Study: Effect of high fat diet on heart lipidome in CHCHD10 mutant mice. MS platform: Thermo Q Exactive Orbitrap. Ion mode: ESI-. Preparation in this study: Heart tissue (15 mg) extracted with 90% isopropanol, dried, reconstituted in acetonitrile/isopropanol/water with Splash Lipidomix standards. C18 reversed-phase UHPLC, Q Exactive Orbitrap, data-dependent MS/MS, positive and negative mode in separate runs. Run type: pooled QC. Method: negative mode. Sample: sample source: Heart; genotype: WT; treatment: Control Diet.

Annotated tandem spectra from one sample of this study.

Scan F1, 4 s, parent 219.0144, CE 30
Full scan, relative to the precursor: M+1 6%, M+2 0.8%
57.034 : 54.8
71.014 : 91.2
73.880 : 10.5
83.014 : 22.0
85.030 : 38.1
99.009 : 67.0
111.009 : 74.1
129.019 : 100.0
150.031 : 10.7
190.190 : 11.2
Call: Ion formula C7H7O8-; adduct and structure open.
Annotated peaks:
- 57.034: C3H5O-
- 71.014: C3H3O2-
- 83.014: C4H3O2-
- 85.030: C4H5O2-
- 99.009: C4H3O3-
- 111.009: C5H3O3-
- 129.019: C5H5O4- loss of C2H2O4

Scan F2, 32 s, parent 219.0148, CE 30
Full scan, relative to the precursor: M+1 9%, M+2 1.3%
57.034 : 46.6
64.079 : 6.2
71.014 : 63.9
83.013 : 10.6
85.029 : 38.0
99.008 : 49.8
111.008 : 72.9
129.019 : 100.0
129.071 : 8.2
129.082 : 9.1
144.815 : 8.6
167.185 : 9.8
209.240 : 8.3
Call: Ion formula C7H7O8-; adduct and structure open.
Annotated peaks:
- 57.034: C3H5O-
- 71.014: C3H3O2-
- 83.013: C4H3O2-
- 85.029: C4H5O2-
- 99.008: C4H3O3-
- 111.008: C5H3O3-
- 129.019: C5H5O4- loss of C2H2O4

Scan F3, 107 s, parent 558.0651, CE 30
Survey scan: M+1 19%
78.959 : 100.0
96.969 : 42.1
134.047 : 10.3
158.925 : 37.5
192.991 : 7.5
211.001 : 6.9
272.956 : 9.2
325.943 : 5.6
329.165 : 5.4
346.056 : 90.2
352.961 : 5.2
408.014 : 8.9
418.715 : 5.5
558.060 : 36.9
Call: Putatively Adenosine 5'-diphosphoribose (C15H23N5O14P2, [M-H]-): Nc1ncnc2c1ncn2C1OC(COP(=O)(O)OP(=O)(O)OCC2OC(O)C(O)C2O)C(O)C1O Alternative with the same formula: Nc1ncnc2c1ncn2C1OC(COP(=O)(O)OP(=O)(O)OCC(O)C(O)C(O)C=O)C(O)C1O.
Annotated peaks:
- 78.959: O3P-
- 96.969: H2O4P-
- 134.047: C5H4N5-
- 192.991: C5H6O6P-
- 211.001: C5H8O7P-
- 346.056: C10H13N5O7P-
- 558.060: C15H22N5O14P2- (precursor)

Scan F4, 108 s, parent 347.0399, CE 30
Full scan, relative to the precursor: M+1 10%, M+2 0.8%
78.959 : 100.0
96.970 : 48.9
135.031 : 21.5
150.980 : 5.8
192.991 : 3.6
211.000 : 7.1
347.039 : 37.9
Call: Inosine-5'-monophosphate, C10H13N4O8P, [M-H]-, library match (level 2). SMILES O=c1[nH]cnc2c1ncn2C1OC(COP(=O)(O)O)C(O)C1O.
Annotated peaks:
- 78.959: O3P- metaphosphate
- 96.970: H2O4P- dihydrogen phosphate
- 135.031: C5H3N4O- (*n1cnc2c(=O)[nH]cnc21)
- 150.980: C3H4O5P-
- 192.991: C5H6O6P-
- 347.039: C10H12N4O8P- (precursor)

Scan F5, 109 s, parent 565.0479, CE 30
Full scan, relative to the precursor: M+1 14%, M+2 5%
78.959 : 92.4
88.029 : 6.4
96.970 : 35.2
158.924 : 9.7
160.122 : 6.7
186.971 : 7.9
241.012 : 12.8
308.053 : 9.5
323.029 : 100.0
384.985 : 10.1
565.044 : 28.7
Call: Uridine diphosphate glucose, C15H24N2O17P2, [M-H]-, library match (level 2). SMILES O=c1ccn(C2OC(COP(=O)(O)OP(=O)(O)OC3OC(CO)C(O)C(O)C3O)C(O)C2O)c(=O)[nH]1 Isomers are not excluded.
Annotated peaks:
- 78.959: O3P-
- 96.970: H2O4P-
- 241.012: C6H10O8P-
- 323.029: C9H12N2O9P-
- 384.985: C9H11N2O11P2-
- 565.044: C15H23N2O17P2- (precursor)

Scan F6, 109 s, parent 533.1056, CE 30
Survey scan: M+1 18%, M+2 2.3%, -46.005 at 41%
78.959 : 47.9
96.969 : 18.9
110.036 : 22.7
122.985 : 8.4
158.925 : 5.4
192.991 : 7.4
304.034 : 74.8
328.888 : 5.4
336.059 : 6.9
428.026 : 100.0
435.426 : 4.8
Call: Level 3: C14H26N4O11P2 | [M+HCOO]- | Citicoline or isomer | C[N+](C)(C)CCOP(=O)([O-])OP(=O)(O)OCC1OC(n2ccc(N)nc2=O)C(O)C1O.
Annotated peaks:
- 78.959: O3P-
- 96.969: H2O4P-
- 110.036: C4H4N3O-
- 122.985: C2H4O4P-
- 192.991: C5H6O6P-
- 304.034: C9H11N3O7P-
- 336.059: C10H15N3O8P-
- 428.026: C11H16N3O11P2-

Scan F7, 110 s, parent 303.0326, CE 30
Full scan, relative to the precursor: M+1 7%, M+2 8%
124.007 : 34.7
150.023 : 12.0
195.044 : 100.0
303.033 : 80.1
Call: Likely formula C7H16N2O7S2 ([M-H]-, ion C7H15N2O7S2-).
Chance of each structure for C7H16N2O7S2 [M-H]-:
- CC(NCCS(=O)(=O)O)C(=O)NCCS(=O)(=O)O (in silico) 0.14
- CN(CCS(=O)(=O)O)CC(=O)NCCS(=O)(=O)O (in silico) 0.03
- something else 0.83
Annotated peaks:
- 124.007: C2H6NO3S-
- 150.023: C4H8NO3S-
- 195.044: C5H11N2O4S-
- 303.033: C7H15N2O7S2- (precursor)

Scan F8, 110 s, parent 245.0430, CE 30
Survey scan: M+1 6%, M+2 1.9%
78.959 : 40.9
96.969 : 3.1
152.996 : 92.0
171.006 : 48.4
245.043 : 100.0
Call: Ion formula C6H14O8P-; adduct and structure open.
Annotated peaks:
- 78.959: O3P-
- 152.996: C3H6O5P- loss of C3H8O3
- 171.006: C3H8O6P- loss of C3H6O2
- 245.043: C6H14O8P- (precursor)

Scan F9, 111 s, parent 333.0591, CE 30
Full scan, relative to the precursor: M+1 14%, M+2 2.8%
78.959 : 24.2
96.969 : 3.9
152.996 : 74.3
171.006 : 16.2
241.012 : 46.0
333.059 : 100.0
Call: Likely formula C9H19O11P ([M-H]-, ion C9H18O11P-).
Chance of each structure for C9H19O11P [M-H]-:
- Glycerylphosphoinositol, O=P(O)(OCC(O)CO)OC1C(O)C(O)C(O)C(O)C1O 0.49
- O=P(O)(OCC(O)CO)OC1OC(CO)C(O)C(O)C1O 0.07
- O=P(O)(OC(CO)CO)OC1C(O)C(O)C(O)C(O)C1O (in silico) 0.03
- something else 0.41
Annotated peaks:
- 78.959: O3P-
- 96.969: H2O4P-
- 152.996: C3H6O5P-
- 171.006: C3H8O6P-
- 241.012: C6H10O8P- loss of C3H8O3
- 333.059: C9H18O11P- (precursor)

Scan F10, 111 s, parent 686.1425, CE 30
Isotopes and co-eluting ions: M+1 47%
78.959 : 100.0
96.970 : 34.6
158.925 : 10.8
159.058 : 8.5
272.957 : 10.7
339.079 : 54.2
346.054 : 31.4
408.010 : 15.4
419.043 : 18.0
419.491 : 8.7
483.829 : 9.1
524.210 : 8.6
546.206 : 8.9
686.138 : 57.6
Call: Formula C21H35N7O13P2S, ion [M-H]-. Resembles 3'-Dephosphocoenzyme A (CC(C)(COP(=O)(O)OP(=O)(O)OCC1OC(n2cnc3c(N)ncnc32)C(O)C1O)C(O)C(=O)NCCC(=O)NCCS) but not peak for peak; possibly an isomer.
Annotated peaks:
- 78.959: O3P-
- 96.970: H2O4P-
- 686.138: C21H34N7O13P2S- (precursor)

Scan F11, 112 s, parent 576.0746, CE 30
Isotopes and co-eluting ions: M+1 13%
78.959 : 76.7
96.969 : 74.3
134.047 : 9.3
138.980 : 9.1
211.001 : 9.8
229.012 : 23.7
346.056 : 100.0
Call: Level 3: related to the [M-H]- ion of Adp-glucose, Nc1ncnc2c1ncn2C1OC(COP(=O)(O)OP(=O)(O)OC2OC(CO)C(O)C(O)C2O)C(O)C1O, with -C (-12.0000 Da). Ion C15H24N5O15P2-, neutral C15H25N5O15P2. Treat the relationship as a lead only.
Annotated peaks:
- 78.959: O3P-
- 96.969: H2O4P-
- 134.047: C5H4N5-
- 138.980: C2H4O5P-
- 211.001: C5H8O7P-
- 229.012: C5H10O8P-
- 346.056: C10H13N5O7P-

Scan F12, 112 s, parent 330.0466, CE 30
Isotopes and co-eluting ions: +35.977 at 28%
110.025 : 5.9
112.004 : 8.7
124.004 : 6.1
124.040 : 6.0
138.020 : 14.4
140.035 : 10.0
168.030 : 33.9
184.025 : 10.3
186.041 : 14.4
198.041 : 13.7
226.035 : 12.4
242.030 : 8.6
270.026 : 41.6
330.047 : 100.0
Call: Formula only (level 4): ion C12H12NO10-; adduct uncertain.
Annotated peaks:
- 110.025: C5H4NO2-
- 112.004: C4H2NO3-
- 124.040: C6H6NO2-
- 138.020: C6H4NO3-
- 140.035: C6H6NO3-
- 168.030: C7H6NO4-
- 184.025: C7H6NO5-
- 186.041: C7H8NO5-
- 198.041: C8H8NO5-
- 226.035: C9H8NO6-
- 242.030: C9H8NO7- loss of C3H4O3
- 270.026: C10H8NO8- loss of C2H4O2
- 330.047: C12H12NO10- (precursor)

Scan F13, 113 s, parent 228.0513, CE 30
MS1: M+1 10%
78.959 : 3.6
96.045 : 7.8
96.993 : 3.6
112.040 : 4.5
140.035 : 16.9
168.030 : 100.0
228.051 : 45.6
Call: Ion formula C9H10NO6-; adduct and structure open.
Annotated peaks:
- 96.045: C5H6NO-
- 112.040: C5H6NO2-
- 140.035: C6H6NO3- loss of C3H4O3
- 168.030: C7H6NO4- loss of C2H4O2
- 228.051: C9H10NO6- (precursor)

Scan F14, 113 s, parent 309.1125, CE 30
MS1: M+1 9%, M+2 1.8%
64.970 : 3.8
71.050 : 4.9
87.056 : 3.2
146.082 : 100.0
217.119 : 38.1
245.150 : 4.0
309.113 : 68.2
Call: Likely formula C11H22N2O6S ([M-H]-, ion C11H21N2O6S-).
Chance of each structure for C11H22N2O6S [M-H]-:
- CC(C)(CO)C(O)C(=O)NCCC(=O)NCCS(=O)O (in silico) 0.23
- something else 0.77
Annotated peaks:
- 71.050: C4H7O-
- 146.082: C6H12NO3-
- 217.119: C9H17N2O4- loss of C2H4O2S
- 309.113: C11H21N2O6S- (precursor)

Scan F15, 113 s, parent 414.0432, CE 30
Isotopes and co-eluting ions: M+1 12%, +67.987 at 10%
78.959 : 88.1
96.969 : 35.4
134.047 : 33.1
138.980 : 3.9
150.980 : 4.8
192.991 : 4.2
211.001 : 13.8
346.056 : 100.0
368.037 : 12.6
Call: Ion formula C11H14N5NaO9P-; adduct and structure open. Another ion of the same compound would help confirm this.
Annotated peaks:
- 78.959: O3P-
- 96.969: H2O4P-
- 150.980: C3H4O5P-
- 346.056: C10H13N5O7P- loss of CHNaO2
- 368.037: C10H12N5NaO7P- loss of CH2O2

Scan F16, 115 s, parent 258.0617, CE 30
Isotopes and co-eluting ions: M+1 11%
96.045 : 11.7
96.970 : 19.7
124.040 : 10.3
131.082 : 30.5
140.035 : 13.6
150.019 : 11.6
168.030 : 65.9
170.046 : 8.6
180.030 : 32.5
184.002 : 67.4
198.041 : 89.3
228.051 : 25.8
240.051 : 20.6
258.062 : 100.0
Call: Ion formula C10H12NO7-; adduct and structure open.
Annotated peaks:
- 96.045: C5H6NO-
- 124.040: C6H6NO2-
- 140.035: C6H6NO3-
- 150.019: C7H4NO3-
- 168.030: C7H6NO4- loss of C3H6O3
- 170.046: C7H8NO4- loss of C3H4O3
- 180.030: C8H6NO4- loss of C2H6O3
- 184.002: C7H4O6-•
- 198.041: C8H8NO5- loss of C2H4O2
- 228.051: C9H10NO6- loss of CH2O
- 240.051: C10H10NO6- loss of H2O
- 258.062: C10H12NO7- (precursor)

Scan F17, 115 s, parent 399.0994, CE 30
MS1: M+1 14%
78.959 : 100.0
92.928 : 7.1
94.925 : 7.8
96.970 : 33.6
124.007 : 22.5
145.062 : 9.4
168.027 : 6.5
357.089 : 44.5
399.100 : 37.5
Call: Likely formula C13H25N2O8PS ([M-H]-, ion C13H24N2O8PS-).
Chance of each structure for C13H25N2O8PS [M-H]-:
- S-acetylphosphopantotheine, CC(=O)SCCNC(=O)CCNC(=O)C(O)C(C)(C)COP(=O)(O)O 0.45
- something else 0.55
Annotated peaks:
- 78.959: O3P-
- 96.970: H2O4P-
- 124.007: C2H6NO3S-
- 145.062: C5H9N2O3-
- 357.089: C11H22N2O7PS- loss of C2H2O
- 399.100: C13H24N2O8PS- (precursor)

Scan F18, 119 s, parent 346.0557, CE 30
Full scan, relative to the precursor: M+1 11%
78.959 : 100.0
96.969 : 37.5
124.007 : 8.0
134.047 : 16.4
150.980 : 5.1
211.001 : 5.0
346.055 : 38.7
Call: Ion formula C10H13N5O7P-; adduct and structure open. Likely class: Purine nucleotides.
Annotated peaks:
- 78.959: O3P-
- 96.969: H2O4P-
- 134.047: C5H4N5-
- 150.980: C3H4O5P-
- 211.001: C5H8O7P-
- 346.055: C10H13N5O7P- (precursor)

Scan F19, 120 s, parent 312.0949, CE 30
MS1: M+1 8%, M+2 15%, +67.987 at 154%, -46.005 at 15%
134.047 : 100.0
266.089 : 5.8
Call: Ion formula C11H14N5O6-; adduct and structure open.
Annotated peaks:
- 134.047: C5H4N5-
- 266.089: C10H12N5O4- loss of CH2O2

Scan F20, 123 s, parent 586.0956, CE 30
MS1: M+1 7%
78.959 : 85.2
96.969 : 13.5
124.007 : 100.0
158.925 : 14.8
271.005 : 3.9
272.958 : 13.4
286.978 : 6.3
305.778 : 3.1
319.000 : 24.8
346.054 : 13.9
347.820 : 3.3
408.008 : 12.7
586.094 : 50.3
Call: Likely formula C17H27N5O14P2 ([M-H]-, ion C17H26N5O14P2-). Likely class: Purine nucleotides.
Chance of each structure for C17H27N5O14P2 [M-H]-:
- CCOC1OC(COP(=O)(O)OP(=O)(O)OCC2OC(n3cnc4c(N)ncnc43)C(O)C2O)C(O)C1O 0.09
- CC1OC(COP(=O)(O)OP(=O)(O)OCC2OC(n3cnc4c(N)ncnc43)C(O)C2O)C(O)C(O)C1O (in silico) 0.07
- Nc1ncnc2c1ncn2C1OC(COP(=O)(O)OP(=O)(O)OC2CC(CO)C(O)C(O)C2O)C(O)C1O 0.04
- something else 0.80
Annotated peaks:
- 78.959: O3P-
- 96.969: H2O4P-
- 586.094: C17H26N5O14P2- (precursor)

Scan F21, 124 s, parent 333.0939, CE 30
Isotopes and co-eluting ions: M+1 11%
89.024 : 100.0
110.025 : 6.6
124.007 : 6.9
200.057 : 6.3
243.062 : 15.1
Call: Ion formula probably C12H17N2O9-.
Annotated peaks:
- 89.024: C3H5O3-
- 110.025: C5H4NO2-
- 200.057: C8H10NO5-
- 243.062: C9H11N2O6- loss of C3H6O3

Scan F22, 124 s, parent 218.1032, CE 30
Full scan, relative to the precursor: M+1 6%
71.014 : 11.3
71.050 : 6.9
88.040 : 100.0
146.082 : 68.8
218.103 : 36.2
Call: Neutral formula C9H17NO5 ([M-H]-); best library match pantothenic acid, SMILES CC(C)(CO)C(O)C(=O)NCCC(=O)O.
Annotated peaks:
- 71.014: C3H3O2-
- 71.050: C4H7O- (*C(C)(C)CO)
- 88.040: C3H6NO2-
- 146.082: C6H12NO3- (*NC(=O)C(O)C(C)(C)CO)
- 218.103: C9H16NO5- (precursor)

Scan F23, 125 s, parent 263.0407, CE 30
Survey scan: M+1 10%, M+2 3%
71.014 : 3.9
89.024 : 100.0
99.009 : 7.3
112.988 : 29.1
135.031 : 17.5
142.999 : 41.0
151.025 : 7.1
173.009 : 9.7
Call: Ion formula C9H11O9-; adduct and structure open.
Chance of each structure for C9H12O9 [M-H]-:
- CC(O)C(=O)OC(O)(CO)C1OC(=O)C(O)=C1O 0.07
- CC(O)C(=O)OC1(CO)OC(=O)C(CO)OC1=O 0.07
- something else 0.86
Annotated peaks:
- 89.024: C3H5O3-
- 99.009: C4H3O3-
- 112.988: C4HO4-
- 142.999: C5H3O5-
- 151.025: C4H7O6-
- 173.009: C6H5O6- loss of C3H6O3

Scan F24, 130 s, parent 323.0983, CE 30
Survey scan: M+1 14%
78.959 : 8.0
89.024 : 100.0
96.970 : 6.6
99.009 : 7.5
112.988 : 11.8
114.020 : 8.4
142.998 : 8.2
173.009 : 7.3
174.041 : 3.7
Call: Ion formula C12H19O10-; adduct and structure open.
Annotated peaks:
- 89.024: C3H5O3-
- 99.009: C4H3O3-
- 112.988: C4HO4-
- 142.998: C5H3O5-
- 173.009: C6H5O6-

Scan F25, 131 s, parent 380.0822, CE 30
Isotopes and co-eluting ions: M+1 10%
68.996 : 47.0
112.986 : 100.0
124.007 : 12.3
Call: Ion formula C12H15N5NaO8-; adduct and structure open. Another ion of the same compound would help confirm this.
Annotated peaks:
- 68.996: CH2NaO2-
- 112.986: C2H2NaO4-

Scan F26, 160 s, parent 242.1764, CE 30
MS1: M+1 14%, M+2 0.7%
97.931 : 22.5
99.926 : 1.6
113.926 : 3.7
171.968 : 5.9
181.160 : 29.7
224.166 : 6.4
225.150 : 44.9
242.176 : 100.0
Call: Likely formula C13H25NO3 ([M-H]-, ion C13H24NO3-).
Chance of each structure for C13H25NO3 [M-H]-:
- 13-amino-13-oxotridecanoic acid, NC(=O)CCCCCCCCCCCC(=O)O (in silico) 0.18
- something else 0.82
Annotated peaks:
- 181.160: C12H21O- loss of CH3NO2
- 224.166: C13H22NO2- loss of H2O
- 225.150: C13H21O3- loss of NH3
- 242.176: C13H24NO3- (precursor)

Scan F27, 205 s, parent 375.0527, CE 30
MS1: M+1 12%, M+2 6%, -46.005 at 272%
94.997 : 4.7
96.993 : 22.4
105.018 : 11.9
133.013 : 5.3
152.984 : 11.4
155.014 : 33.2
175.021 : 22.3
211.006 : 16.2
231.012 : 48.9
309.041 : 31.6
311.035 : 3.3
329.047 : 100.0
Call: No confident match or formula.

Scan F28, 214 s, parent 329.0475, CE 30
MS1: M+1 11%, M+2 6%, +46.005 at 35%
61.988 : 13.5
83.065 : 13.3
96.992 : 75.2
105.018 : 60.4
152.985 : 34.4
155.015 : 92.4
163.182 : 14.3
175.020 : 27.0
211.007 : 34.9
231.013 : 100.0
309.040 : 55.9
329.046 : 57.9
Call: Unassigned.

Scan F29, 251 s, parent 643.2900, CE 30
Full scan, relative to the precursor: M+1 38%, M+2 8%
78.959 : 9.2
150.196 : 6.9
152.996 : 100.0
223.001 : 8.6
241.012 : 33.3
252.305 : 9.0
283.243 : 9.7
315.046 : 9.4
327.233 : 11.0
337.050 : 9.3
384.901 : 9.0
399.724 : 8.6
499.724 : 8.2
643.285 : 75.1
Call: lysophosphatidylinositol; LPI 22:6; C31H49O12P; [M-H]-.
Annotated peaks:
- 78.959: O3P-
- 152.996: C3H6O5P-
- 223.001: C6H8O7P-
- 241.012: C6H10O8P-
- 283.243: C21H31-
- 327.233: C22H31O2-
- 643.285: C31H48O12P- (precursor)

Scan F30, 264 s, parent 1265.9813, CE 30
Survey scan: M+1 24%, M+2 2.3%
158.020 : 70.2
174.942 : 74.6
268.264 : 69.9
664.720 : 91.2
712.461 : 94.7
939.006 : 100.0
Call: No annotation.
